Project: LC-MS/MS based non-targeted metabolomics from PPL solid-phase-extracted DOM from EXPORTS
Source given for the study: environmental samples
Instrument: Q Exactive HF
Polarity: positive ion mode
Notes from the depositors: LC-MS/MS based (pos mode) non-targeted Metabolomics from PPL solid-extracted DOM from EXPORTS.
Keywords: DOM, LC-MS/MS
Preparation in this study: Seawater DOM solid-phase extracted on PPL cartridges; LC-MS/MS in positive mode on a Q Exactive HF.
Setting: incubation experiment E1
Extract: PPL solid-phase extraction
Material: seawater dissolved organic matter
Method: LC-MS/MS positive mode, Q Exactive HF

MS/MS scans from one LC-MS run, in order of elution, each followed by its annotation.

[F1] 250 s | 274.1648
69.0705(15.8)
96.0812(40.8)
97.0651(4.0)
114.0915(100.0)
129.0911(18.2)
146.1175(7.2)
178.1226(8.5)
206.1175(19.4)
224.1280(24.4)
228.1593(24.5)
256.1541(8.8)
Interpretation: The ion is C13H24NO5+. (p = 1.00).
Peak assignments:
256.1541 C13H22NO4+
228.1593 C12H22NO3+
224.1280 C12H18NO3+
206.1175 C12H16NO2+
178.1226 C11H16NO+
146.1175 C7H16NO2+
129.0911 C7H13O2+
114.0915 C6H12NO+
97.0651 C6H9O+
96.0812 C6H10N+
69.0705 C5H9+

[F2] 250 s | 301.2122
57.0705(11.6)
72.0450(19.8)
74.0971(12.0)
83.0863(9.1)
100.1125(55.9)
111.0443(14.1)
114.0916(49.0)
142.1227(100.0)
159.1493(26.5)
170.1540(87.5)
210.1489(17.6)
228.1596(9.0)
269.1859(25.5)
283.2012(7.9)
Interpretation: Ion C15H29N2O4+, likely [M+H]+ of C15H28N2O4; structure open. (p = 0.80).
Chance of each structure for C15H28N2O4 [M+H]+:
CC(=O)NCCCCCCNC(=O)CCCCCC(=O)O (in silico) 0.13
none of these 0.87
Peak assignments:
269.1859 C14H25N2O3+
228.1596 C12H22NO3+
210.1489 C12H20NO2+
170.1540 C10H20NO+
159.1493 C8H19N2O+
142.1227 C8H16NO+
114.0916 C6H12NO+
111.0443 C6H7O2+
100.1125 C6H14N+
83.0863 C6H11+
74.0971 C4H12N+
72.0450 C3H6NO+
57.0705 C4H9+

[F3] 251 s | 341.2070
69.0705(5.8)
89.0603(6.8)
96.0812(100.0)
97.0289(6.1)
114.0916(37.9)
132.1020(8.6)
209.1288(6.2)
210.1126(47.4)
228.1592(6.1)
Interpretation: The ion is C17H29N2O5+. (p = 0.96).
Peak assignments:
228.1592 C12H22NO3+
210.1126 C11H16NO3+
209.1288 C11H17N2O2+
132.1020 C6H14NO2+
114.0916 C6H12NO+
97.0289 C5H5O2+
96.0812 C6H10N+
69.0705 C5H9+

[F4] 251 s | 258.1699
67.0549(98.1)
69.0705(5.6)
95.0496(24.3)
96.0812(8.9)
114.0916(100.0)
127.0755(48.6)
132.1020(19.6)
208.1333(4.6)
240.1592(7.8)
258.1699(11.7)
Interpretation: The ion is C13H24NO4+. (p = 0.99).
Peak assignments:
258.1699 precursor
240.1592 C13H22NO3+
208.1333 C12H18NO2+
132.1020 C6H14NO2+
127.0755 C7H11O2+
114.0916 C6H12NO+
96.0812 C6H10N+
95.0496 C6H7O+
69.0705 C5H9+
67.0549 C5H7+

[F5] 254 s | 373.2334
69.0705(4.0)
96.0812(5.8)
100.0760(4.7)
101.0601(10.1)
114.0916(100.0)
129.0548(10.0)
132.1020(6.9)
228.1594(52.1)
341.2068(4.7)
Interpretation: Ion C18H33N2O6+, likely [M+H]+ of C18H32N2O6; structure open. (p = 0.97).
Chance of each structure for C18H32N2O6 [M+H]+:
O=C(O)CCCCCNC(=O)CCCCCNC(=O)CCCCC(=O)O (in silico) 0.16
O=C(O)CCCCCNC(=O)CCCCC(=O)NCCCCCC(=O)O 0.05
none of these 0.79
Peak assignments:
228.1594 C12H22NO3+
132.1020 C6H14NO2+
129.0548 C6H9O3+
114.0916 C6H12NO+
101.0601 C5H9O2+
100.0760 C5H10NO+
96.0812 C6H10N+
69.0705 C5H9+

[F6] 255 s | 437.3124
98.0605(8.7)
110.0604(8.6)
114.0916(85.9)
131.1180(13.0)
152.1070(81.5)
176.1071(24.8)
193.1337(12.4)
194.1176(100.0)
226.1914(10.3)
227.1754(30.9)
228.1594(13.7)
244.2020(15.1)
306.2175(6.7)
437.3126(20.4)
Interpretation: Ion C23H41N4O4+, likely [M+H]+ of C23H40N4O4; structure open. (p = 0.75).
Peak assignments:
437.3126 precursor
306.2175 C17H28N3O2+
244.2020 C12H26N3O2+
228.1594 C12H22NO3+
227.1754 C12H23N2O2+
226.1914 C12H24N3O+
194.1176 C11H16NO2+
193.1337 C11H17N2O+
176.1071 C11H14NO+
152.1070 C9H14NO+
131.1180 C6H15N2O+
114.0916 C6H12NO+
110.0604 C6H8NO+
98.0605 C5H8NO+

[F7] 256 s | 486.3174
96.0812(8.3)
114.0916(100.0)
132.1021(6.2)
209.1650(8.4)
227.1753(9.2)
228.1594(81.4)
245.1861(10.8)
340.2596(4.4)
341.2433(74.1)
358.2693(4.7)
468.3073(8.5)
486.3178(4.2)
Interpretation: The ion is C24H44N3O7+. Likely class: Carboxylic acids and derivatives. May be an in-source fragment. (p = 0.99).
Peak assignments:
486.3178 precursor
468.3073 C24H42N3O6+
341.2433 C18H33N2O4+
340.2596 C18H34N3O3+
245.1861 C12H25N2O3+
228.1594 C12H22NO3+
227.1753 C12H23N2O2+
209.1650 C12H21N2O+
132.1021 C6H14NO2+
114.0916 C6H12NO+
96.0812 C6H10N+

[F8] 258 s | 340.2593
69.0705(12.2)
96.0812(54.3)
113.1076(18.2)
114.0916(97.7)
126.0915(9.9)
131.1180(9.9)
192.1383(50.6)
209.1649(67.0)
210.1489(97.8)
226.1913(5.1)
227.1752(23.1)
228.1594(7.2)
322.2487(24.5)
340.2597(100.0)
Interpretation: The ion is C18H34N3O3+. (p = 0.99).
Peak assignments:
340.2597 precursor
228.1594 C12H22NO3+
227.1752 C12H23N2O2+
226.1913 C12H24N3O+
210.1489 C12H20NO2+
209.1649 C12H21N2O+
192.1383 C12H18NO+
131.1180 C6H15N2O+
126.0915 C7H12NO+
114.0916 C6H12NO+
113.1076 C6H13N2+
96.0812 C6H10N+
69.0705 C5H9+

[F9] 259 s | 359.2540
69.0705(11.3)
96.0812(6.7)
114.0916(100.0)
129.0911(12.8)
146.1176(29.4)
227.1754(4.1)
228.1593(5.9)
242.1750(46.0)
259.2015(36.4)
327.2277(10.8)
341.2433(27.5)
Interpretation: The ion is C18H35N2O5+. Likely class: Fatty Acyls. (p = 1.00).
Peak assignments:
341.2433 C18H33N2O4+
327.2277 C17H31N2O4+
259.2015 C13H27N2O3+
242.1750 C13H24NO3+
228.1593 C12H22NO3+
227.1754 C12H23N2O2+
146.1176 C7H16NO2+
129.0911 C7H13O2+
114.0916 C6H12NO+
96.0812 C6H10N+
69.0705 C5H9+

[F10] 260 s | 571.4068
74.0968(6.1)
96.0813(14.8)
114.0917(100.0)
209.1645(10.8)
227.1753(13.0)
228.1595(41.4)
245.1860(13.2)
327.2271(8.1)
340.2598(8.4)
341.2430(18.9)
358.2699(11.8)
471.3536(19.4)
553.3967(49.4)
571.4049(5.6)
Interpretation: Ion C29H55N4O7+, likely [M+H]+ of C29H54N4O7; structure open. (p = 0.95).
Chance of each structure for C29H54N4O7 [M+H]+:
CC(C)(C)OC(=O)NCCCCCC(=O)NCCCCCC(=O)NCCCCCC(=O)NCCCCCC(=O)O 0.43
none of these 0.57
Peak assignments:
571.4049 precursor
553.3967 C29H53N4O6+
340.2598 C18H34N3O3+
245.1860 C12H25N2O3+
228.1595 C12H22NO3+
227.1753 C12H23N2O2+
209.1645 C12H21N2O+
114.0917 C6H12NO+
96.0813 C6H10N+
74.0968 C4H12N+

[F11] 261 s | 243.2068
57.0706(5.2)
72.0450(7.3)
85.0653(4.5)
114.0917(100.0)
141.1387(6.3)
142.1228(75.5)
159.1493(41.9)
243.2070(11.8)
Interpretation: The ion is C13H27N2O2+. (p = 1.00).
Peak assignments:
243.2070 precursor
159.1493 C8H19N2O+
142.1228 C8H16NO+
141.1387 C8H17N2+
114.0917 C6H12NO+
85.0653 C5H9O+
72.0450 C3H6NO+
57.0706 C4H9+

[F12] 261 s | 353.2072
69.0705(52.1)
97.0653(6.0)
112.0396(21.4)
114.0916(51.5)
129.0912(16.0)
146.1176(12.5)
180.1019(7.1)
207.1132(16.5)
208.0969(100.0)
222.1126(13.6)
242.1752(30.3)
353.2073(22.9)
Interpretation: Ion C18H29N2O5+, likely [M+H]+ of C18H28N2O5; structure open. (p = 0.94).
Peak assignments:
353.2073 precursor
242.1752 C13H24NO3+
222.1126 C12H16NO3+
208.0969 C11H14NO3+
207.1132 C11H15N2O2+
180.1019 C10H14NO2+
146.1176 C7H16NO2+
129.0912 C7H13O2+
114.0916 C6H12NO+
112.0396 C5H6NO2+
97.0653 C6H9O+
69.0705 C5H9+

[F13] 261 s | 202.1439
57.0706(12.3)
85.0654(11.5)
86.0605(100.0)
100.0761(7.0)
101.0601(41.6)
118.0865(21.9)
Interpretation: Ion C10H20NO3+, likely [M+H]+ of C10H19NO3; structure open. (p = 0.96).
Chance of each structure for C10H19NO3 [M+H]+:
Val-C5:0, CCCCC(=O)NC(C(=O)O)C(C)C 0.18
CC(C)CC(=O)NC(C(=O)O)C(C)C 0.04
none of these 0.78
Peak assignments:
118.0865 C5H12NO2+
101.0601 C5H9O2+
100.0761 C5H10NO+
86.0605 C4H8NO+
85.0654 C5H9O+
57.0706 C4H9+

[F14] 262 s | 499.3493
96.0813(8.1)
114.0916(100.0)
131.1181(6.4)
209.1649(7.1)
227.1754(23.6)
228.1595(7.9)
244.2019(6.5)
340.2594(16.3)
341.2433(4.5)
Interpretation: Ion C25H47N4O6+, likely [M+H]+ of C25H46N4O6; structure open. (p = 0.99).
Chance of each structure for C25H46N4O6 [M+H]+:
COC(=O)CCCCC(=O)NCCCCCC(=O)NCCCCCC(=O)NCCCCCC(N)=O (in silico) 0.14
none of these 0.86
Peak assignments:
341.2433 C18H33N2O4+
340.2594 C18H34N3O3+
244.2019 C12H26N3O2+
228.1595 C12H22NO3+
227.1754 C12H23N2O2+
209.1649 C12H21N2O+
131.1181 C6H15N2O+
114.0916 C6H12NO+
96.0813 C6H10N+

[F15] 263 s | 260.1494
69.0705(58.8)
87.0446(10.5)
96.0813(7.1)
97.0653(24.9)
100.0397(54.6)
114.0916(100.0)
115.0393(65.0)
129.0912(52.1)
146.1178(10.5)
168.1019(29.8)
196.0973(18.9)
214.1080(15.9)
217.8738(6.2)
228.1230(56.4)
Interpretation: Ion C12H22NO5+, likely [M+H]+ of C12H21NO5; structure open. Likely class: Fatty Acyls. (p = 0.97).
Peak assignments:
228.1230 C11H18NO4+
214.1080 C10H16NO4+
196.0973 C10H14NO3+
168.1019 C9H14NO2+
146.1178 C7H16NO2+
129.0912 C7H13O2+
115.0393 C5H7O3+
114.0916 C6H12NO+
100.0397 C4H6NO2+
97.0653 C6H9O+
96.0813 C6H10N+
87.0446 C4H7O2+
69.0705 C5H9+

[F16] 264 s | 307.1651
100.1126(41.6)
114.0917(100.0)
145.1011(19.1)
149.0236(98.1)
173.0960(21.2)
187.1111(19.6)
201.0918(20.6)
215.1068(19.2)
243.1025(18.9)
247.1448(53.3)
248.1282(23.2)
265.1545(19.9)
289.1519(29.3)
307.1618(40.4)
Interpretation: Ion C16H23N2O4+, likely [M+H]+ of C16H22N2O4; structure open. (p = 0.94).
Peak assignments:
265.1545 C14H21N2O3+
248.1282 C14H18NO3+
247.1448 C14H19N2O2+
243.1025 C15H15O3+
215.1068 C14H15O2+
201.0918 C13H13O2+
173.0960 C12H13O+
149.0236 C8H5O3+
145.1011 C11H13+
114.0917 C6H12NO+
100.1126 C6H14N+

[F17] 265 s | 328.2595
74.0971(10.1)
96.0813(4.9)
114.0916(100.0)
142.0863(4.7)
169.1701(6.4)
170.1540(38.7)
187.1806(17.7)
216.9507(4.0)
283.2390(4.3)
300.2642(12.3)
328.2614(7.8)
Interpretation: Ion C17H34N3O3+, likely [M+H]+ of C17H33N3O3; structure open. Likely class: Carboxylic acids and derivatives. (p = 0.92).
Peak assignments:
328.2614 precursor
283.2390 C16H31N2O2+
187.1806 C10H23N2O+
170.1540 C10H20NO+
169.1701 C10H21N2+
142.0863 C7H12NO2+
114.0916 C6H12NO+
96.0813 C6H10N+
74.0971 C4H12N+

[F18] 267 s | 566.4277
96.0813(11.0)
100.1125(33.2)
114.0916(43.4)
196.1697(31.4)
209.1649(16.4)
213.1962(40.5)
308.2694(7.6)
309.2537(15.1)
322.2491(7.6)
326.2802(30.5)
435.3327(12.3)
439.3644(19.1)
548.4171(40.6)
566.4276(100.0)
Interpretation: Ion C30H56N5O5+, likely [M+H]+ of C30H55N5O5; structure open. Likely class: Lactams. (p = 0.95).
Peak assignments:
566.4276 precursor
548.4171 C30H54N5O4+
439.3644 C24H47N4O3+
326.2802 C18H36N3O2+
322.2491 C18H32N3O2+
309.2537 C18H33N2O2+
213.1962 C12H25N2O+
209.1649 C12H21N2O+
196.1697 C12H22NO+
114.0916 C6H12NO+
100.1125 C6H14N+
96.0813 C6H10N+

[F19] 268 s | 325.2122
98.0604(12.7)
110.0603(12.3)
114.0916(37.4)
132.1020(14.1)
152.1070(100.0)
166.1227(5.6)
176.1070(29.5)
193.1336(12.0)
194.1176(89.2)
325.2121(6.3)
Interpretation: The ion is C17H29N2O4+. (p = 0.99).
Peak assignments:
325.2121 precursor
194.1176 C11H16NO2+
193.1336 C11H17N2O+
176.1070 C11H14NO+
166.1227 C10H16NO+
152.1070 C9H14NO+
132.1020 C6H14NO2+
114.0916 C6H12NO+
110.0603 C6H8NO+
98.0604 C5H8NO+

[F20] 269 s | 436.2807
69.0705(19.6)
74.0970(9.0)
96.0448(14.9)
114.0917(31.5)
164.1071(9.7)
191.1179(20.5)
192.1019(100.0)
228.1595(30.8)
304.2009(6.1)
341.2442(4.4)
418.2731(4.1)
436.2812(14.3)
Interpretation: Ion C23H38N3O5+, likely [M+H]+ of C23H37N3O5; structure open. Likely class: Fatty Acyls. (p = 0.88).
Peak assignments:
436.2812 precursor
341.2442 C18H33N2O4+
228.1595 C12H22NO3+
192.1019 C11H14NO2+
191.1179 C11H15N2O+
164.1071 C10H14NO+
114.0917 C6H12NO+
96.0448 C5H6NO+
74.0970 C4H12N+
69.0705 C5H9+

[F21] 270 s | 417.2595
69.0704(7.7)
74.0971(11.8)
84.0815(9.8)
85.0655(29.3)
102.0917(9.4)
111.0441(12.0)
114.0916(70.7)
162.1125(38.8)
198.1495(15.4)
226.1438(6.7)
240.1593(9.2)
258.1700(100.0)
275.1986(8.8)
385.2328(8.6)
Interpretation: The ion is C20H37N2O7+. (p = 0.96).
Peak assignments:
258.1700 C13H24NO4+
240.1593 C13H22NO3+
226.1438 C12H20NO3+
198.1495 C11H20NO2+
162.1125 C7H16NO3+
114.0916 C6H12NO+
111.0441 C6H7O2+
102.0917 C5H12NO+
85.0655 C5H9O+
84.0815 C5H10N+
74.0971 C4H12N+
69.0704 C5H9+

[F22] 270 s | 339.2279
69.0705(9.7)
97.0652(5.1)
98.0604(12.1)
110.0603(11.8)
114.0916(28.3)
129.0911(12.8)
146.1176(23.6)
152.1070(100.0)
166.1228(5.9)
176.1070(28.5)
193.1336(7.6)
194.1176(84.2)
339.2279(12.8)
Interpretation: The ion is C18H31N2O4+. (p = 0.99).
Peak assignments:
339.2279 precursor
194.1176 C11H16NO2+
193.1336 C11H17N2O+
176.1070 C11H14NO+
166.1228 C10H16NO+
152.1070 C9H14NO+
146.1176 C7H16NO2+
129.0911 C7H13O2+
114.0916 C6H12NO+
110.0603 C6H8NO+
98.0604 C5H8NO+
97.0652 C6H9O+
69.0705 C5H9+

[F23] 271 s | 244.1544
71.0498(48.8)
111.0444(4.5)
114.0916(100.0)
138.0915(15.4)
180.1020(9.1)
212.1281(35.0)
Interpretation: The ion is C12H22NO4+. (p = 1.00).
Peak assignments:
212.1281 C11H18NO3+
180.1020 C10H14NO2+
138.0915 C8H12NO+
114.0916 C6H12NO+
111.0444 C6H7O2+
71.0498 C4H7O+

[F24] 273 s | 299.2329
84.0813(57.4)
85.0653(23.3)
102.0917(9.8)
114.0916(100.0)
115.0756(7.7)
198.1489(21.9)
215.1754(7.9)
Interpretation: Ion C16H31N2O3+, likely [M+H]+ of C16H30N2O3; structure open. (p = 0.95).
Peak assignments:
215.1754 C11H23N2O2+
198.1489 C11H20NO2+
115.0756 C6H11O2+
114.0916 C6H12NO+
102.0917 C5H12NO+
85.0653 C5H9O+
84.0813 C5H10N+

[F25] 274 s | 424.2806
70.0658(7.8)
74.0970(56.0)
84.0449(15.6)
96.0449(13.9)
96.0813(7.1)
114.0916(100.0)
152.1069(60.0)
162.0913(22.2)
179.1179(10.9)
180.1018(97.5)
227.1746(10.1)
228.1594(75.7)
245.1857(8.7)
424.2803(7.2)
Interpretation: The ion is C22H38N3O5+. (p = 0.96).
Peak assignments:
424.2803 precursor
245.1857 C12H25N2O3+
228.1594 C12H22NO3+
180.1018 C10H14NO2+
179.1179 C10H15N2O+
162.0913 C10H12NO+
152.1069 C9H14NO+
114.0916 C6H12NO+
96.0813 C6H10N+
96.0449 C5H6NO+
84.0449 C4H6NO+
74.0970 C4H12N+
70.0658 C4H8N+

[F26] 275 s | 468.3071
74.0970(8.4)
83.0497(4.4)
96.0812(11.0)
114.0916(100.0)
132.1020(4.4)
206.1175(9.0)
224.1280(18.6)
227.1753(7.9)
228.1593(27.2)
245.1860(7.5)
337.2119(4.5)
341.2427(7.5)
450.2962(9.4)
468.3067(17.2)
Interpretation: The ion is C24H42N3O6+. (p = 0.97).
Peak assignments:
468.3067 precursor
450.2962 C24H40N3O5+
245.1860 C12H25N2O3+
228.1593 C12H22NO3+
227.1753 C12H23N2O2+
224.1280 C12H18NO3+
206.1175 C12H16NO2+
132.1020 C6H14NO2+
114.0916 C6H12NO+
96.0812 C6H10N+
83.0497 C5H7O+
74.0970 C4H12N+

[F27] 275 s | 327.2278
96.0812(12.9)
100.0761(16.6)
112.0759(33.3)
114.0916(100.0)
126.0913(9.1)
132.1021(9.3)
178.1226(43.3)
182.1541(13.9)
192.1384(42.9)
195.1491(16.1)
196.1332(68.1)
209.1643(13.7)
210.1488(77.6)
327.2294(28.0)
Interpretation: The ion is C17H31N2O4+. (p = 0.97).
Peak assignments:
327.2294 precursor
210.1488 C12H20NO2+
196.1332 C11H18NO2+
195.1491 C11H19N2O+
192.1384 C12H18NO+
182.1541 C11H20NO+
178.1226 C11H16NO+
132.1021 C6H14NO2+
126.0913 C7H12NO+
114.0916 C6H12NO+
112.0759 C6H10NO+
100.0761 C5H10NO+
96.0812 C6H10N+

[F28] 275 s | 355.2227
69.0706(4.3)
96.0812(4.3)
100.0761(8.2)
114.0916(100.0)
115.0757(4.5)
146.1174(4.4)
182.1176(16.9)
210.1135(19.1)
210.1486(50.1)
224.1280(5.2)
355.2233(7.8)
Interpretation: The ion is C18H31N2O5+. May be an in-source fragment. (p = 0.99).
Peak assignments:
355.2233 precursor
224.1280 C12H18NO3+
210.1486 C12H20NO2+
210.1135 C11H16NO3+
182.1176 C10H16NO2+
146.1174 C7H16NO2+
115.0757 C6H11O2+
114.0916 C6H12NO+
100.0761 C5H10NO+
96.0812 C6H10N+
69.0706 C5H9+

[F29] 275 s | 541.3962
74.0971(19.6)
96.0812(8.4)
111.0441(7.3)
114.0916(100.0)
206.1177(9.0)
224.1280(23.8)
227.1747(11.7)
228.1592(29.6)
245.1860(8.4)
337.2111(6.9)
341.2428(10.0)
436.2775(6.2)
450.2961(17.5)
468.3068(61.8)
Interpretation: The ion is C28H53N4O6+. Another ion of the same compound would help confirm this. (p = 0.90).
Peak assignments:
468.3068 C24H42N3O6+
245.1860 C12H25N2O3+
228.1592 C12H22NO3+
224.1280 C12H18NO3+
206.1177 C12H16NO2+
114.0916 C6H12NO+
111.0441 C6H7O2+
96.0812 C6H10N+
74.0971 C4H12N+

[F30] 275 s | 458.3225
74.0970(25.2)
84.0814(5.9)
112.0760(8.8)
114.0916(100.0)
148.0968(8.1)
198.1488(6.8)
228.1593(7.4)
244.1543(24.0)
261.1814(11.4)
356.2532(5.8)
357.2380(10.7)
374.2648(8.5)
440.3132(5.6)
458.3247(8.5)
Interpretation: Ion C23H44N3O6+, likely [M+H]+ of C23H43N3O6; structure open. (p = 0.94).
Peak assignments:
458.3247 precursor
440.3132 C23H42N3O5+
374.2648 C18H36N3O5+
261.1814 C12H25N2O4+
244.1543 C12H22NO4+
228.1593 C12H22NO3+
198.1488 C11H20NO2+
148.0968 C6H14NO3+
114.0916 C6H12NO+
112.0760 C6H10NO+
84.0814 C5H10N+
74.0970 C4H12N+

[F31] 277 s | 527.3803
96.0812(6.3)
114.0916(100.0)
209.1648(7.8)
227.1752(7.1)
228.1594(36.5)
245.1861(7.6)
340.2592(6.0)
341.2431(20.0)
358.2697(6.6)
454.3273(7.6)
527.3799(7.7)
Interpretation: Ion C27H51N4O6+, likely [M+H]+ of C27H50N4O6; structure open. (p = 0.98).
Chance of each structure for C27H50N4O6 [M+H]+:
CCC(=O)NCCCCCC(=O)NCCCCCC(=O)NCCCCCC(=O)NCCCCCC(=O)O (in silico) 0.22
none of these 0.78
Peak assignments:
527.3799 precursor
245.1861 C12H25N2O3+
228.1594 C12H22NO3+
227.1752 C12H23N2O2+
209.1648 C12H21N2O+
114.0916 C6H12NO+
96.0812 C6H10N+

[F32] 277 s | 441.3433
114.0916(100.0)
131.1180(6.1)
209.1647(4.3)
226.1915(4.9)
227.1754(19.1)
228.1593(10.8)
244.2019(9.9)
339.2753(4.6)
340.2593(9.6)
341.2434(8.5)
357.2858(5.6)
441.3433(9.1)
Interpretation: Ion formula probably C23H45N4O4+. (p = 0.68).
Peak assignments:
441.3433 precursor
341.2434 C18H33N2O4+
339.2753 C18H35N4O2+
244.2019 C12H26N3O2+
228.1593 C12H22NO3+
227.1754 C12H23N2O2+
226.1915 C12H24N3O+
209.1647 C12H21N2O+
131.1180 C6H15N2O+
114.0916 C6H12NO+

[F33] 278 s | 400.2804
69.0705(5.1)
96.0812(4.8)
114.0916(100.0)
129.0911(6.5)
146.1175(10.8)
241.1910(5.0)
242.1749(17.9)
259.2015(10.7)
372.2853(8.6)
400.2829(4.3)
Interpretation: Ion C20H38N3O5+, likely [M+H]+ of C20H37N3O5; structure open. (p = 0.98).
Chance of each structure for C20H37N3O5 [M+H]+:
COC(=O)CCCCCNC(=O)CCCCCNC(=O)CCCCCNC=O (in silico) 0.17
none of these 0.83
Peak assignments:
400.2829 precursor
259.2015 C13H27N2O3+
242.1749 C13H24NO3+
241.1910 C13H25N2O2+
146.1175 C7H16NO2+
129.0911 C7H13O2+
114.0916 C6H12NO+
96.0812 C6H10N+
69.0705 C5H9+
